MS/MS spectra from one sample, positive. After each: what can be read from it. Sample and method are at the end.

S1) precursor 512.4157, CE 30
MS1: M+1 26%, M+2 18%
- ++ [15-50%]: 302.8161, 90.9208, 327.2004 [C14H31O8+], 67.0754
- +++ [50-100%]: 89.0596 [C4H9O2+], 133.0860 [C6H13O3+]
What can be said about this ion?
Likely formula C26H54O8 ([M+NH4]+, ion C26H58NO8+). Likely class: Organooxygen compounds. Estimated probability 0.90. It comes off at 756 s.
Structure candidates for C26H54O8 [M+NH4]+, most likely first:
Dodecylheptaglycol, CCCCCCCCCCCCOCCOCCOCCOCCOCCOCCOCCO, p=0.30
CCCCCCCCCCC(C)OCCOCCOCCOCCOCCOCCOCCO (in silico), p=0.05
other, p=0.65

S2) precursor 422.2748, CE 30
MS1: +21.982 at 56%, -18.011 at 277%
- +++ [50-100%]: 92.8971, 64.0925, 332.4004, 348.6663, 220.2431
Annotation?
No confident match or formula. It comes off at 756 s.

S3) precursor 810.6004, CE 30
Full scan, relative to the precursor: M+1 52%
- +++ [50-100%]: 184.0734 [C5H15NO4P+]
What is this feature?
Likely formula C46H84NO8P ([M+H]+, ion C46H85NO8P+). Likely class: Glycerophospholipids. Estimated probability 1.00. It comes off at 757 s.

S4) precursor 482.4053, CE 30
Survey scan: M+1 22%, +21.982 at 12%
- ++ [15-50%]: 283.1752 [C12H27O7+], 70.9417, 315.0794, 177.1143, 75.0259
- +++ [50-100%]: 133.0863, 89.0594
What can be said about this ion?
Composition C25H56NO7+; not identified further. Likely class: Organooxygen compounds. Estimated probability 1.00. It comes off at 757 s.

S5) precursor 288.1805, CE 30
- ++ [15-50%]: 81.1100, 246.8329
- +++ [50-100%]: 106.0858 [C4H12NO2+], 88.0756 [C4H10NO+]
Identity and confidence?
Composition C14H26NO5+; not identified further. Estimated probability 0.92. It comes off at 757 s.

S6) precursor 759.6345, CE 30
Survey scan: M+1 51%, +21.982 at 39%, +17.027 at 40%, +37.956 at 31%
- +++ [50-100%]: 184.0731 [C5H15NO4P+]
Which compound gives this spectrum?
SM 38:1;O2, C43H87N2O6P, [M+H]+; sphingomyelin by its class-specific fragments. It comes off at 758 s.

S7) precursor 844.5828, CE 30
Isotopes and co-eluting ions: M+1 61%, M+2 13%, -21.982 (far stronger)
- + [0-15%]: 662.5192, 353.3054 [C22H41O3+], 639.5389, 184.0738
- ++ [15-50%]: 146.9819 [C2H5NaO4P+], 785.5084 [C44H75NaO8P+ (C3H9N lost)], 844.5807 [C47H84NNaO8P+ precursor]
- +++ [50-100%]: 661.5164
What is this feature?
Likely formula C47H84NO8P ([M+Na]+, ion C47H84NNaO8P+). Likely class: Glycerophospholipids. Estimated probability 0.98. It comes off at 758 s.

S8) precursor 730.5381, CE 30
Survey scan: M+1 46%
- + [0-15%]: 590.5223, 95.0852 [C7H11+], 121.1014 [C9H13+], 81.0699 [C6H9+], 97.1011 [C7H13+], 109.1015 [C8H13+], 149.1327 [C11H17+], 111.1171 [C8H15+], 135.1168 [C10H15+], 265.2512 [C18H33O+], 83.0852 [C6H11+]
- ++ [15-50%]: 184.0732 [C5H15NO4P+]
- +++ [50-100%]: 589.5187 [C38H69O4+]
What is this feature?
Composition C40H77NO8P+; not identified further. Likely class: Glycerophospholipids. Estimated probability 1.00. It comes off at 759 s.

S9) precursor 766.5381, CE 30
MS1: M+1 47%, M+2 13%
- + [0-15%]: 95.0854 [C7H11+], 626.5220, 131.0854 [C10H11+], 91.0540 [C7H7+], 81.0698 [C6H9+], 109.1010 [C8H13+], 119.0853 [C9H11+], 328.2634 [C22H34NO+], 117.0696 [C9H9+], 93.0697 [C7H9+], 201.1639 [C15H21+], 97.1010 [C7H13+], 85.1011 [C6H13+], 145.1010 [C11H13+], 105.0696 [C8H9+], 133.1011 [C10H13+]
- +++ [50-100%]: 625.5187 [C41H69O4+], 341.3050 [C21H41O3+]
Identity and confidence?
[M+H]+ of PE 38:5, C43H76NO8P (rule-based lipid annotation). Only the total of carbons and double bonds is known. It comes off at 760 s.

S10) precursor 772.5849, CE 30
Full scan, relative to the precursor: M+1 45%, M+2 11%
- +++ [50-100%]: 184.0734 [C5H15NO4P+]
Best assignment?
Likely formula C43H82NO8P ([M+H]+, ion C43H83NO8P+). Likely class: Glycerophospholipids. Estimated probability 0.99. It comes off at 760 s.

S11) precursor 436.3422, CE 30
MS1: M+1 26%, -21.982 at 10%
- ++ [15-50%]: 167.0335 [C8H7O4+], 276.2179, 115.9105
- +++ [50-100%]: 149.0237 [C8H5O3+]
Annotation?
Composition C26H46NO4+; not identified further. Likely class: Benzene and substituted derivatives. Estimated probability 0.95. It comes off at 760 s.
Structure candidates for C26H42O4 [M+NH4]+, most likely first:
Dinonyl phthalate, CCCCCCCCCOC(=O)c1ccccc1C(=O)OCCCCCCCCC, p=0.09
2-octadecoxycarbonylbenzoic acid, CCCCCCCCCCCCCCCCCCOC(=O)c1ccccc1C(=O)O, p=0.04
Octyl decyl phthalate, CCCCCCCCCCOC(=O)c1ccccc1C(=O)OCCCCCCCC, p=0.03
other, p=0.84

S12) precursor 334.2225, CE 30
- ++ [15-50%]: 113.0596 [C6H9O2+], 234.7367, 120.1046
- +++ [50-100%]: 97.0646 [C6H9O+], 101.0595 [C5H9O2+], 131.0702 [C6H11O3+]
Which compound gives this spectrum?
Composition C16H32NO6+; not identified further. Estimated probability 0.95. It comes off at 760 s.

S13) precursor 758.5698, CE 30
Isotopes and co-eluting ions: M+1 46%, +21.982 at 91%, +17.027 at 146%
- + [0-15%]: 95.0851 [C7H11+], 170.0556, 231.9883
- ++ [15-50%]: 589.5194 [C38H69O4+]
- +++ [50-100%]: 184.0729 [C5H15NO4P+]
Which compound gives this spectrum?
Lipid: PC 34:2 (C42H80NO8P, [M+H]+). Only the total of carbons and double bonds is known. It comes off at 760 s.

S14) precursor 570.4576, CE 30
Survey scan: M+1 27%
- ++ [15-50%]: 177.1114 [C8H17O4+], 88.1126, 151.9404, 180.0388, 257.7193
- +++ [50-100%]: 133.0857 [C6H13O3+], 89.0596 [C4H9O2+]
Identity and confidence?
Composition C29H64NO9+; not identified further. Likely class: Organooxygen compounds. Estimated probability 0.97. It comes off at 760 s.

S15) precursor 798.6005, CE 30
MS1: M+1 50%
- +++ [50-100%]: 184.0733 [C5H15NO4P+]
What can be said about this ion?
Tentative composition C45H85NO8P+. It comes off at 761 s.

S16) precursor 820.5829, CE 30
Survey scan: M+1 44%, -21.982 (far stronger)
- + [0-15%]: 638.5184, 762.5015 [C41H74NNaO8P+ (C4H10 lost)]
- ++ [15-50%]: 184.0730, 761.5076 [C42H75NaO8P+ (C3H9N lost)], 86.0962 [C5H12N+], 820.5844 [C45H84NNaO8P+ precursor], 615.5348 [C40H71O4+]
- +++ [50-100%]: 146.9816 [C2H5NaO4P+], 637.5168
Identity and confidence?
Tentative composition C45H84NNaO8P+. It comes off at 761 s.

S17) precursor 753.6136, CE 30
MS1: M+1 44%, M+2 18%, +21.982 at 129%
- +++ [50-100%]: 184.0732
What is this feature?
Not annotated. It comes off at 762 s.

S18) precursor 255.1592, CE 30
- +++ [50-100%]: 111.0439 [C6H7O2+], 195.1378 [C12H19O2+ (C2H4O2 lost)], 147.1168 [C11H15+], 97.0648 [C6H9O+]
What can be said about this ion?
Composition C14H23O4+; not identified further. Estimated probability 0.91. It comes off at 762 s.

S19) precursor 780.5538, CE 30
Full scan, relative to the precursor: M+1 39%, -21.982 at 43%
- + [0-15%]: 640.5416 [C38H75NO4P+], 95.0859 [C7H11+], 322.3101 [C21H40NO+], 119.0860 [C9H11+], 462.5023 [C32H64N+], 161.1331 [C12H17+], 194.0152, 105.0698 [C8H9+], 631.0594
- ++ [15-50%]: 184.0733 [C5H15NO4P+]
- +++ [50-100%]: 639.5335 [C42H71O4+]
Which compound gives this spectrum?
Composition C44H79NO8P+; not identified further. Likely class: Glycerophospholipids. Estimated probability 1.00. It comes off at 762 s.

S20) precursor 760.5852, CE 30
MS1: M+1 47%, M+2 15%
- +++ [50-100%]: 184.0733 [C5H15NO4P+]
Annotation?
Likely formula C42H82NO8P ([M+H]+, ion C42H83NO8P+). Likely class: Glycerophospholipids. Estimated probability 0.94. It comes off at 763 s.

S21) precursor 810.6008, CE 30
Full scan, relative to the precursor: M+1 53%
- +++ [50-100%]: 184.0732 [C5H15NO4P+]
What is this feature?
Lipid PC 38:4 (C46H84NO8P, [M+H]+); chains and positions are not fixed. Estimated probability 0.98. It comes off at 763 s.

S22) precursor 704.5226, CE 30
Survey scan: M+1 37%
- + [0-15%]: 564.5015, 95.0853 [C7H11+], 81.0700 [C6H9+], 97.1012 [C7H13+], 121.1016 [C9H13+], 109.1014 [C8H13+], 563.6160
- +++ [50-100%]: 563.5029 [C36H67O4+]
What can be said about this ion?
Fragments are those of a phosphatidylethanolamine. Mass fits PE 33:1, C38H74NO8P, as [M+H]+. It comes off at 763 s.

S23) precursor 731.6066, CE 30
- + [0-15%]: 95.0853 [C7H11+], 589.5096, 591.5221 [C33H72N2O4P+]
- +++ [50-100%]: 184.0732 [C5H15NO4P+], 590.5228
Identity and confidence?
Composition C41H84N2O6P+; not identified further. Likely class: Sphingolipids. Estimated probability 1.00. It comes off at 763 s.

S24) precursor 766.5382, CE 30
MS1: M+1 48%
- + [0-15%]: 628.5372, 95.0853 [C7H11+], 93.0697 [C7H9+], 81.0697 [C6H9+], 109.1010 [C8H13+], 121.1009 [C9H13+], 163.1479 [C12H19+], 107.0853 [C8H11+], 265.2519 [C18H33O+], 83.0854 [C6H11+], 97.1011 [C7H13+], 135.1168 [C10H15+]
- +++ [50-100%]: 627.5341 [C41H71O4+]
What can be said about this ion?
Composition C43H77NO8P+; not identified further. Likely class: Glycerophospholipids. Estimated probability 0.99. It comes off at 764 s.

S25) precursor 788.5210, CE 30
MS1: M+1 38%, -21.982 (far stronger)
- ++ [15-50%]: 120.9667, 589.5520, 298.2894, 745.4617, 102.0558 [C4H8NO2+], 204.0197
- +++ [50-100%]: 647.4993 [C41H68NaO4+], 184.0735, 164.0083 [C2H8NNaO4P+]
What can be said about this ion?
Composition C43H76NNaO8P+; not identified further. Likely class: Glycerophospholipids. Another ion of the same compound would help confirm this. Estimated probability 0.97. It comes off at 765 s.

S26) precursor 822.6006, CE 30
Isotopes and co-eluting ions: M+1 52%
- +++ [50-100%]: 184.0733 [C5H15NO4P+]
What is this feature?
Tentative composition C47H85NO8P+. It comes off at 766 s.

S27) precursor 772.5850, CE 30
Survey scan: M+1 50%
- +++ [50-100%]: 184.0733 [C5H15NO4P+]
What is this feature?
Likely formula C43H82NO8P ([M+H]+, ion C43H83NO8P+). Likely class: Glycerophospholipids. Estimated probability 0.99. It comes off at 766 s.

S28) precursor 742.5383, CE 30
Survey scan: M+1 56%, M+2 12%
- + [0-15%]: 95.0852 [C7H11+], 602.5261 [C35H73NO4P+], 93.0699 [C7H9+], 81.0700 [C6H9+], 109.1012 [C8H13+], 107.0855 [C8H11+], 239.2373 [C16H31O+]
- +++ [50-100%]: 601.5184 [C39H69O4+]
Annotation?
phosphatidylethanolamine; PE 36:3; C41H76NO8P; [M+H]+. It comes off at 766 s.

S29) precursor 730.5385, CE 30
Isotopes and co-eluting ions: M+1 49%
- + [0-15%]: 95.0853 [C7H11+], 590.5226, 81.0699 [C6H9+], 109.1008 [C8H13+], 121.1015 [C9H13+], 83.0853 [C6H11+], 97.1009 [C7H13+], 135.1170 [C10H15+], 184.0735, 251.2378
- +++ [50-100%]: 589.5189 [C38H69O4+]
Best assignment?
Fragments are those of a phosphatidylethanolamine. Mass fits PE 35:2, C40H76NO8P, as [M+H]+. It comes off at 766 s.

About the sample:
Sample origin: Caenorhabditis elegans
Acquired on: Thermo Orbitrap ID-X Tribrid
Material: whole worms (day 1 adults)
Time: day 1 adult
Method: positive mode lipidomics, C18
Genotype: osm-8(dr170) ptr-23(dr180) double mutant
Medium: NGM plates with OP50, 51 mM NaCl
Run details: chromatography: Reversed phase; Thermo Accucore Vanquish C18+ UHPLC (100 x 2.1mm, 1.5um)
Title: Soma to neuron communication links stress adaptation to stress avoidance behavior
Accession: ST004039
